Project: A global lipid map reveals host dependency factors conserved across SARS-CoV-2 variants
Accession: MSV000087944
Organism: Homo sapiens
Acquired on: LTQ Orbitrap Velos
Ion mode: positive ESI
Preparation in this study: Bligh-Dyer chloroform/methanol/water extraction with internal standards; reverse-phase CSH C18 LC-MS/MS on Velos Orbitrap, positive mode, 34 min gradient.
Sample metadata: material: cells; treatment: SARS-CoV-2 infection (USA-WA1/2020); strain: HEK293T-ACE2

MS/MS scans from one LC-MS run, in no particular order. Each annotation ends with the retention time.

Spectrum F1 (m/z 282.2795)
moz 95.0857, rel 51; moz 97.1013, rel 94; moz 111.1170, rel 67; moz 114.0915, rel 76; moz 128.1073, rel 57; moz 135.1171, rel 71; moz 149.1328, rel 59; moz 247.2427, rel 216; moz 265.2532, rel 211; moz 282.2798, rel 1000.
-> Ion formula C18H36NO+; adduct and structure open. Class: Fatty Acyls. Retention time: 25.23 min.
Fragment ions: 282.2798 = C18H36NO+ precursor | 265.2532 = C18H33O+ loss of NH3 | 247.2427 = C18H31+ loss of H2O + NH3 | 149.1328 = C11H17+ | 135.1171 = C10H15+ | 128.1073 = C7H14NO+ | 114.0915 = C6H12NO+ | 111.1170 = C8H15+ | 97.1013 = C7H13+ | 95.0857 = C7H11+

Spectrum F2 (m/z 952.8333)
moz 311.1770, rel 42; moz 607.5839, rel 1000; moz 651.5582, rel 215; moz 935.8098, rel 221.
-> Ion formula probably C61H110NO6+. Retention time: 28.60 min.
Fragment ions: 935.8098 = C61H107O6+ loss of NH3 | 651.5582 = C40H75O6+ | 607.5839 = C43H75O+

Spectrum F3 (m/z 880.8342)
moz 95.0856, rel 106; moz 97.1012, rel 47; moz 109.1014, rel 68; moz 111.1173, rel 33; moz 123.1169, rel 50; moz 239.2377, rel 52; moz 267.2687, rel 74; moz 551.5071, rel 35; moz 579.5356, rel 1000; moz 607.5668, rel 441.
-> Lipid: TG 52:0 (C55H106O6, [M+NH4]+). Only the total of carbons and double bonds is known. Retention time: 29.57 min.
Fragment ions: 607.5668 = C39H75O4+ | 579.5356 = C37H71O4+ | 267.2687 = C18H35O+ | 239.2377 = C16H31O+ | 123.1169 = C9H15+ | 109.1014 = C8H13+ | 97.1012 = C7H13+ | 95.0856 = C7H11+

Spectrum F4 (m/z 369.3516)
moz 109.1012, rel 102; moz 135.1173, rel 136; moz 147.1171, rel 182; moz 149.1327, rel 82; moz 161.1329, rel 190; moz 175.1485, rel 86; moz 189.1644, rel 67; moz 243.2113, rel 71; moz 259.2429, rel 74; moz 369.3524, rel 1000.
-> Ion formula C27H45+; adduct and structure open. Class: Steroids and steroid derivatives. Retention time: 28.63 min.
Fragment ions: 369.3524 = C27H45+ precursor | 259.2429 = C19H31+ | 243.2113 = C18H27+ | 189.1644 = C14H21+ | 175.1485 = C13H19+ | 161.1329 = C12H17+ | 149.1327 = C11H17+ | 147.1171 = C11H15+ | 135.1173 = C10H15+ | 109.1012 = C8H13+

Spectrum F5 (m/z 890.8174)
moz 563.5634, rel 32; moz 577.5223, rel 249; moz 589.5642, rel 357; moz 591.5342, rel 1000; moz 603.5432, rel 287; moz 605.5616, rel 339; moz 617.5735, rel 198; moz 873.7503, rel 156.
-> Ion formula C56H108NO6+; adduct and structure open. Class: Glycerolipids. Retention time: 28.63 min.
Fragment ions: 617.5735 = C37H77O6+ | 591.5342 = C38H71O4+ | 577.5223 = C37H69O4+

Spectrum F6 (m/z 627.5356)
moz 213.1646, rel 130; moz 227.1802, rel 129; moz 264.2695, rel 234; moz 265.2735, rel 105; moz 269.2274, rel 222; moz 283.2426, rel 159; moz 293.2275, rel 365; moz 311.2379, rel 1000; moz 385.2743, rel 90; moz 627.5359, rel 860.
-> Ion formula C41H71O4+; adduct and structure open. Class: Glycerolipids. Retention time: 23.27 min.
Fragment ions: 627.5359 = C41H71O4+ precursor | 385.2743 = C25H37O3+ | 311.2379 = C22H31O+ | 293.2275 = C22H29+ | 283.2426 = C21H31+ | 269.2274 = C20H29+ | 227.1802 = C17H23+ | 213.1646 = C16H21+

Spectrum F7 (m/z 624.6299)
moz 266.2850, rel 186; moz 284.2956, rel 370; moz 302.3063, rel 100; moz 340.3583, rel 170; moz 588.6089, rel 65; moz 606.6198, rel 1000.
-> Cer 40:0;O2, C40H81NO3, [M+H]+ (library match). Only the total of carbons and double bonds is known. (ceramide). Retention time: 25.03 min.
Fragment ions: 606.6198 = C40H80NO2+ loss of H2O | 588.6089 = C40H78NO+ loss of 2 H2O | 340.3583 = C22H46NO+ | 302.3063 = C18H40NO2+ | 284.2956 = C18H38NO+ | 266.2850 = C18H36N+

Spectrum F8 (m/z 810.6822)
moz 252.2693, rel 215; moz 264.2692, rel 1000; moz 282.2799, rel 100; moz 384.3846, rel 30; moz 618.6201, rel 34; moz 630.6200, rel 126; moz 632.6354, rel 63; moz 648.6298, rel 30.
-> hexosylceramide; HexCer 18:1;O2/24:1; C48H91NO8; [M+H]+. Double-bond positions are not determined. Retention time: 24.49 min.
Fragment ions: 632.6354 = C42H82NO2+ | 630.6200 = C42H80NO2+ | 282.2799 = C18H36NO+ | 264.2692 = C18H34N+ | 252.2693 = C17H34N+

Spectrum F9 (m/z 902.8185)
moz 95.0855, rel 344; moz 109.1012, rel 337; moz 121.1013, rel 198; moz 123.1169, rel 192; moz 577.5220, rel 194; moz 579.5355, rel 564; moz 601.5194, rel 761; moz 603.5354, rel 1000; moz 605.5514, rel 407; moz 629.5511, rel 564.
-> [M+NH4]+ of TG 54:3, C57H104O6 (rule-based lipid annotation). Only the total of carbons and double bonds is known. Retention time: 28.51 min.
Fragment ions: 629.5511 = C41H73O4+ | 605.5514 = C39H73O4+ | 603.5354 = C39H71O4+ | 601.5194 = C39H69O4+ | 579.5355 = C37H71O4+ | 577.5220 = C37H69O4+ | 123.1169 = C9H15+ | 121.1013 = C9H13+ | 109.1012 = C8H13+ | 95.0855 = C7H11+

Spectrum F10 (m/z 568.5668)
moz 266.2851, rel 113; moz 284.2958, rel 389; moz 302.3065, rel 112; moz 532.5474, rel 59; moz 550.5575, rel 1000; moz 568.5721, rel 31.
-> [M+H]+ of Cer 36:0;O2, C36H73NO3; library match, given at the level the spectrum supports. Belongs to ceramide. Retention time: 23.16 min.
Fragment ions: 568.5721 = C36H74NO3+ precursor | 550.5575 = C36H72NO2+ loss of H2O | 532.5474 = C36H70NO+ loss of 2 H2O | 302.3065 = C18H40NO2+ | 284.2958 = C18H38NO+ | 266.2851 = C18H36N+

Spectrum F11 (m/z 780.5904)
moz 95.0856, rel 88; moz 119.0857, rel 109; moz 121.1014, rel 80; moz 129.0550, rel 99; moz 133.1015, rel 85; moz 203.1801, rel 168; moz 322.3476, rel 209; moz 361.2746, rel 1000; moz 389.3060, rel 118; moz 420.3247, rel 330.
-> Ion formula C45H83NO7P+; adduct and structure open. Class: Glycerophospholipids. Retention time: 23.33 min.
Fragment ions: 420.3247 = C22H47NO4P+ | 389.3060 = C25H41O3+ | 361.2746 = C23H37O3+ | 322.3476 = C22H44N+ | 203.1801 = C15H23+ | 133.1015 = C10H13+ | 129.0550 = C6H9O3+ | 121.1014 = C9H13+ | 119.0857 = C9H11+ | 95.0856 = C7H11+

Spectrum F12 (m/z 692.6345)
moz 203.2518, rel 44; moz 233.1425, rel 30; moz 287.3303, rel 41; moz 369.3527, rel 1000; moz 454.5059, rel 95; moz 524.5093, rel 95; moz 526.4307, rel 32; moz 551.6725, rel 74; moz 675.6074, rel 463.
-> [M+NH4]+ of CE 20:3, C47H78O2 (rule-based lipid annotation). Retention time: 28.81 min.
Fragment ions: 675.6074 = C47H79O2+ loss of NH3 | 369.3527 = C27H45+

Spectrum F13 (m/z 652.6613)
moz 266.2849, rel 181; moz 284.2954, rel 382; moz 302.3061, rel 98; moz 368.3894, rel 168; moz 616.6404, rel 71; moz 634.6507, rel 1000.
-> [M+H]+ of Cer 42:0;O2, C42H85NO3; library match, given at the level the spectrum supports. Only the total of carbons and double bonds is known. Compound class: ceramide. Retention time: 25.80 min.
Fragment ions: 634.6507 = C42H84NO2+ loss of H2O | 616.6404 = C42H82NO+ loss of 2 H2O | 368.3894 = C24H50NO+ | 302.3061 = C18H40NO2+ | 284.2954 = C18H38NO+ | 266.2849 = C18H36N+

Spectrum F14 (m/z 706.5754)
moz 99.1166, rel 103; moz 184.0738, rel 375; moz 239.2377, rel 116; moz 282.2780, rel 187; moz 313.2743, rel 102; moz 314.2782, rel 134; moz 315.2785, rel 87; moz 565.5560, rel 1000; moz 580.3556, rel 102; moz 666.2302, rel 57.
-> Ion formula C39H81NO7P+; adduct and structure open. Class: Glycerophospholipids. Retention time: 23.40 min.
Fragment ions: 565.5560 = C37H73O3+ | 313.2743 = C19H37O3+ | 239.2377 = C16H31O+ | 184.0738 = C5H15NO4P+ | 99.1166 = C7H15+

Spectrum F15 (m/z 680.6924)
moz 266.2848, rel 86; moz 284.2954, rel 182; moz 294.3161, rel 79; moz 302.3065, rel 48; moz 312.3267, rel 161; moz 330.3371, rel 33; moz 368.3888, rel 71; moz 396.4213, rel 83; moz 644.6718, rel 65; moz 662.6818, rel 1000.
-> [M+H]+ of C44H89NO3. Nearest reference: Cer 44:0;O2; the fit is partial. (ceramide). Retention time: 26.49 min.
Fragment ions: 662.6818 = C44H88NO2+ loss of H2O | 644.6718 = C44H86NO+ loss of 2 H2O | 368.3888 = C24H50NO+ | 330.3371 = C20H44NO2+ | 312.3267 = C20H42NO+ | 294.3161 = C20H40N+ | 284.2954 = C18H38NO+

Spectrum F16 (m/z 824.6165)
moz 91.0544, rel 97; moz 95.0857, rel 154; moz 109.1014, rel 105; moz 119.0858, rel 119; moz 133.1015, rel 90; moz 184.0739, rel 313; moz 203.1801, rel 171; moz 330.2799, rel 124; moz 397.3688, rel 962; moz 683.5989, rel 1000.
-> Ion formula C47H87NO8P+; adduct and structure open. Class: Glycerophospholipids. Retention time: 23.81 min.
Fragment ions: 683.5989 = C45H79O4+ | 397.3688 = C25H49O3+ | 330.2799 = C22H36NO+ | 203.1801 = C15H23+ | 184.0739 = C5H15NO4P+ | 133.1015 = C10H13+ | 119.0858 = C9H11+ | 109.1014 = C8H13+ | 95.0857 = C7H11+ | 91.0544 = C7H7+

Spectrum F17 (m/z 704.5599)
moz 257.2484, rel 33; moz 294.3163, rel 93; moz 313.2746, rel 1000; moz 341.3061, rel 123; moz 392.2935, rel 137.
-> Lipid PE O-34:1 (C39H78NO7P, [M+H]+), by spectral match. Only the total of carbons and double bonds is known. (ether phosphatidylethanolamine). Retention time: 23.26 min.
Fragment ions: 392.2935 = C20H43NO4P+ | 341.3061 = C21H41O3+ | 313.2746 = C19H37O3+ | 294.3163 = C20H40N+ | 257.2484 = C16H33O2+

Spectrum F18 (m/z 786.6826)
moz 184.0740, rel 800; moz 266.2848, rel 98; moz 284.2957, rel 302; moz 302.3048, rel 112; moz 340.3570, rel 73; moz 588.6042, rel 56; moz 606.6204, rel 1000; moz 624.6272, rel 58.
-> C46H91NO8, seen as [M+H]+: HexCer 40:0;O2. Only the total of carbons and double bonds is known. Belongs to hexosylceramide. Retention time: 24.15 min.
Fragment ions: 606.6204 = C40H80NO2+ | 340.3570 = C22H46NO+ | 302.3048 = C18H40NO2+ | 284.2957 = C18H38NO+ | 266.2848 = C18H36N+ | 184.0740 = C9H12O4+•

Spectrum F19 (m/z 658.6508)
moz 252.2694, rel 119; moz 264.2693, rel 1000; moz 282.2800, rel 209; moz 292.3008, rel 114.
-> [M+H-H2O]+ of Cer 18:1;O2/26:1, C44H85NO3 (rule-based lipid annotation). Double-bond positions are not determined. Retention time: 25.49 min.
Fragment ions: 292.3008 = C20H38N+ | 282.2800 = C18H36NO+ | 264.2693 = C18H34N+ | 252.2694 = C17H34N+

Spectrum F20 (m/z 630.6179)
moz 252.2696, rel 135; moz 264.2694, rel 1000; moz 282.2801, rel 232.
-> [M+H-H2O]+ of Cer 18:1;O2/24:1, C42H81NO3 (rule-based lipid annotation). Double-bond positions are not determined. Retention time: 24.71 min.
Fragment ions: 282.2801 = C18H36NO+ | 264.2694 = C18H34N+ | 252.2696 = C17H34N+

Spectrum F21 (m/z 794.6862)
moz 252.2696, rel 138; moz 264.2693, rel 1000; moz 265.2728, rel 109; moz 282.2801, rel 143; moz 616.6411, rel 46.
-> Ion C48H92NO7+, likely [M+H-H2O]+ of C48H93NO8; structure open. Class: Sphingolipids. Retention time: 24.72 min.
Fragment ions: 616.6411 = C42H82NO+ | 282.2801 = C18H36NO+ | 264.2693 = C18H34N+ | 252.2696 = C17H34N+

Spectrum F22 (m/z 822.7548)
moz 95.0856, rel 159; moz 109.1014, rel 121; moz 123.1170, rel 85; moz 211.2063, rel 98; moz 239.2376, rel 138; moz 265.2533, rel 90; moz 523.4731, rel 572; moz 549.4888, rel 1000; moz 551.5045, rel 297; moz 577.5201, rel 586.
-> [M+NH4]+ of TG 48:1, C51H96O6 (rule-based lipid annotation). Retention time: 27.91 min.
Fragment ions: 577.5201 = C37H69O4+ | 551.5045 = C35H67O4+ | 549.4888 = C35H65O4+ | 523.4731 = C33H63O4+ | 265.2533 = C18H33O+ | 239.2376 = C16H31O+ | 211.2063 = C14H27O+ | 123.1170 = C9H15+ | 109.1014 = C8H13+ | 95.0856 = C7H11+

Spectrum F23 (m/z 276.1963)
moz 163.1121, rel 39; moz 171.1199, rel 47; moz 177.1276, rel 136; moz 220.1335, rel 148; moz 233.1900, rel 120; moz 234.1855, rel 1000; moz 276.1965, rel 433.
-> Ion formula C17H26NO2+; adduct and structure open. Retention time: 26.46 min.
Fragment ions: 276.1965 = C17H26NO2+ precursor | 234.1855 = C15H24NO+ loss of C2H2O | 233.1900 = C16H25O+ loss of HNCO | 220.1335 = C13H18NO2+ loss of C4H8 | 177.1276 = C12H17O+ loss of C5H9NO

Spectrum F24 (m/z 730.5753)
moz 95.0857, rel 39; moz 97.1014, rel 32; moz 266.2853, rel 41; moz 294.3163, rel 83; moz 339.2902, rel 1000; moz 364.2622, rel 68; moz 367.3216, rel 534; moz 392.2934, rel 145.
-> Ion formula C41H81NO7P+; adduct and structure open. Class: Glycerophospholipids. Retention time: 23.24 min.
Fragment ions: 392.2934 = C20H43NO4P+ | 367.3216 = C23H43O3+ | 364.2622 = C18H39NO4P+ | 339.2902 = C21H39O3+ | 294.3163 = C20H40N+ | 266.2853 = C18H36N+

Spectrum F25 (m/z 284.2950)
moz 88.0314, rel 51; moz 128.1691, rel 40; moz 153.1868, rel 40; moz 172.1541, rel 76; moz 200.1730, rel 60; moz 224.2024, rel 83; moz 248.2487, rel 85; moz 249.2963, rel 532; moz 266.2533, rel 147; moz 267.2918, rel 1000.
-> Ion formula C18H38NO+; adduct and structure open. Retention time: 30.14 min.

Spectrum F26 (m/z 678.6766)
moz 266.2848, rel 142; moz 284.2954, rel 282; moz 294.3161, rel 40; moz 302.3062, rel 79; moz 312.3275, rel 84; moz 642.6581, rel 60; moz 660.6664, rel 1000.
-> Ion C44H88NO3+, likely [M+H]+ of C44H87NO3; structure open. Class: Sphingolipids. Retention time: 25.79 min.
Fragment ions: 660.6664 = C44H86NO2+ loss of H2O | 642.6581 = C44H84NO+ loss of 2 H2O | 312.3275 = C20H42NO+ | 302.3062 = C18H40NO2+ | 294.3161 = C20H40N+ | 284.2954 = C18H38NO+ | 266.2848 = C18H36N+

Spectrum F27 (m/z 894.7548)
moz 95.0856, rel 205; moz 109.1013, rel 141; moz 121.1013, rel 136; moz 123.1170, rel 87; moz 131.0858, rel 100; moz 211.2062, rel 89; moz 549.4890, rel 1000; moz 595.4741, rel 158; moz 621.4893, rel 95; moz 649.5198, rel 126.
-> Lipid: TG 54:7 (C57H96O6, [M+NH4]+). Only the total of carbons and double bonds is known. Retention time: 27.06 min.
Fragment ions: 649.5198 = C43H69O4+ | 621.4893 = C41H65O4+ | 595.4741 = C39H63O4+ | 549.4890 = C35H65O4+ | 211.2062 = C14H27O+ | 131.0858 = C10H11+ | 123.1170 = C9H15+ | 121.1013 = C9H13+ | 109.1013 = C8H13+ | 95.0856 = C7H11+

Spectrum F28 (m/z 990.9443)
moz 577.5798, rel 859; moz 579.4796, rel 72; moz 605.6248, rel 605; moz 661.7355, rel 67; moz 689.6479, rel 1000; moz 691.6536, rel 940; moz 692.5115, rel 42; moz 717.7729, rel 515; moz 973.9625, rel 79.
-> Ion formula C63H124NO6+; adduct and structure open. Class: Glycerolipids. Retention time: 32.00 min.
Fragment ions: 689.6479 = C45H85O4+ | 605.6248 = C41H81O2+

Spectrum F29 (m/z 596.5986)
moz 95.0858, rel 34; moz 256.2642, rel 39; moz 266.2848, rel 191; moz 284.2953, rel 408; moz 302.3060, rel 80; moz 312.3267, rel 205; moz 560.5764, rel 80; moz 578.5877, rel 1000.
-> Lipid Cer 38:0;O2 (C38H77NO3, [M+H]+), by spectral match. Only the total of carbons and double bonds is known. Compound class: ceramide. Retention time: 24.22 min.
Fragment ions: 578.5877 = C38H76NO2+ loss of H2O | 560.5764 = C38H74NO+ loss of 2 H2O | 312.3267 = C20H42NO+ | 302.3060 = C18H40NO2+ | 284.2953 = C18H38NO+ | 266.2848 = C18H36N+ | 95.0858 = C7H11+
